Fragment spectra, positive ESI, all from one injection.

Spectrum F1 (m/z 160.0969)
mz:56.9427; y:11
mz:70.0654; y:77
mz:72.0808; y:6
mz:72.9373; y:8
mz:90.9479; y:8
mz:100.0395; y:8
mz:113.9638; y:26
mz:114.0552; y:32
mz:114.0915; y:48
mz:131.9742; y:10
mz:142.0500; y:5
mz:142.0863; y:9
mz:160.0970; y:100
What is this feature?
Ion C7H14NO3+, likely [M+H]+ of C7H13NO3; structure open. Observed at 1.5 min.
Peak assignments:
- 70.0654 C4H8N+ (C3H6O3 lost)
- 72.0808 C4H10N+ (C3H4O3 lost)
- 100.0395 C4H6NO2+ (C3H8O lost)
- 114.0552 C5H8NO2+ (C2H6O lost)
- 114.0915 C6H12NO+ (CH2O2 lost)
- 142.0863 C7H12NO2+ (H2O lost)
- 160.0970 C7H14NO3+ precursor
Structure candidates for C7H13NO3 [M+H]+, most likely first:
- Medicanine, O=C(O)C1CCN1CCCO 0.42
- 1-(2-hydroxyethyl)pyrrolidine-2-carboxylic acid, O=C(O)C1CCCN1CCO 0.06
- 1-(1-hydroxyethyl)pyrrolidine-2-carboxylic acid, CC(O)N1CCCC1C(=O)O 0.05
- other 0.47

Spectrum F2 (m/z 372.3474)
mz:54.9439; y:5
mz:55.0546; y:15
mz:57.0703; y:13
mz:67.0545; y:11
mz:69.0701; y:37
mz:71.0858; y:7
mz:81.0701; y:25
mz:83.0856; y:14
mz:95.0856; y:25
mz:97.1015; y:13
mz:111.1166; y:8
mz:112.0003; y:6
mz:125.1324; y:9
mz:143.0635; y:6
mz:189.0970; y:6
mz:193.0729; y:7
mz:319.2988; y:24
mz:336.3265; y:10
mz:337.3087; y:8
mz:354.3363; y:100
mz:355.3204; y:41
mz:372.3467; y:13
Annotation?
Ion C22H46NO3+, likely [M+H]+ of C22H45NO3; structure open. Observed at 18.5 min.
Peak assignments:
- 55.0546 C4H7+
- 57.0703 C4H9+
- 67.0545 C5H7+
- 69.0701 C5H9+
- 71.0858 C5H11+
- 81.0701 C6H9+
- 83.0856 C6H11+
- 95.0856 C7H11+
- 97.1015 C7H13+
- 111.1166 C8H15+
- 125.1324 C9H17+
- 336.3265 C22H42NO+ (2 H2O lost)
- 354.3363 C22H44NO2+ (H2O lost)
- 355.3204 C22H43O3+ (NH3 lost)
- 372.3467 C22H46NO3+ precursor

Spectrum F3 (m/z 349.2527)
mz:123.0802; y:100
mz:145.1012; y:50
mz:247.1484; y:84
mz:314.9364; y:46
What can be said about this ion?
The ion is C25H33O+. Observed at 18.8 min.
Peak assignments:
- 123.0802 C8H11O+
- 145.1012 C11H13+
- 247.1484 C19H19+
Structure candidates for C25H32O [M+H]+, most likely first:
- CCC1(O)CC(C)(C)c2cc(C(C)=Cc3ccccc3)ccc2C1(C)C 0.07
- CCOC1CC(C)(C)c2ccc(C(C)=Cc3ccccc3)cc2C1(C)C 0.06
- CCC1(O)CC(C)(C)c2ccc(C(C)=Cc3ccccc3)cc2C1(C)C 0.06
- other 0.81

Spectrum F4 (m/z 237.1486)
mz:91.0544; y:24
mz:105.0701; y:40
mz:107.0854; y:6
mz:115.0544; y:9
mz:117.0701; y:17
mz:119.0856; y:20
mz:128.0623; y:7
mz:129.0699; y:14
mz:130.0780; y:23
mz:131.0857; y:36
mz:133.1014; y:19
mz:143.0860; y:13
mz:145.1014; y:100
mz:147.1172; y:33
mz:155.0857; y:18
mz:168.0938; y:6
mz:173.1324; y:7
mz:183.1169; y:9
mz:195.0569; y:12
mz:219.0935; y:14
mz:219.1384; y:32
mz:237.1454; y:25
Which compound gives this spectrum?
The ion is C14H21O3+. Observed at 18.2 min.
Peak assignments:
- 91.0544 C7H7+
- 105.0701 C8H9+
- 107.0854 C8H11+
- 115.0544 C9H7+
- 117.0701 C9H9+
- 119.0856 C9H11+
- 129.0699 C10H9+
- 130.0780 C10H10+•
- 131.0857 C10H11+
- 133.1014 C10H13+
- 143.0860 C11H11+ (C3H10O3 lost)
- 145.1014 C11H13+ (C3H8O3 lost)
- 147.1172 C11H15+ (C3H6O3 lost)
- 155.0857 C12H11+ (C2H10O3 lost)
- 173.1324 C13H17+ (CH2O2 + H2O lost)
- 183.1169 C14H15+ (3 H2O lost)
- 219.1384 C14H19O2+ (H2O lost)

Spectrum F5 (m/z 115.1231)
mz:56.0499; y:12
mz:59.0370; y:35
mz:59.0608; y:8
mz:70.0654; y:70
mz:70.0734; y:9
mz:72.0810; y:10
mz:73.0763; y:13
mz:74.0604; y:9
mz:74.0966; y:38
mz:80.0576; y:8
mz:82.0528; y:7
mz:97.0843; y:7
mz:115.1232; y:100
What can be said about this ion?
The ion is C6H15N2+. Likely class: Organonitrogen compounds. Observed at 20.1 min.
Peak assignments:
- 56.0499 C3H6N+ (C3H9N lost)
- 59.0608 C2H7N2+ (C4H8 lost)
- 70.0654 C4H8N+ (C2H7N lost)
- 72.0810 C4H10N+ (C2H5N lost)
- 73.0763 C3H9N2+ (C3H6 lost)
- 74.0966 C4H12N+ (C2H3N lost)
- 115.1232 C6H15N2+ precursor

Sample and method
Species: Camellia sinensis
MS platform: Thermo Q-Exactive Focus
Preparation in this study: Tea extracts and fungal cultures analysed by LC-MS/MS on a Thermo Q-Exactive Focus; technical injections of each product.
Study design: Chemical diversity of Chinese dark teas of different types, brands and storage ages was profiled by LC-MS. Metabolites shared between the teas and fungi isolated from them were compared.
Sample metadata: factory: Guangxi Zhuang Autonomous Region Wu Zhou Tea Factory; material: dark tea leaves; time: 3 years storage; treatment: Liubao tea
Title: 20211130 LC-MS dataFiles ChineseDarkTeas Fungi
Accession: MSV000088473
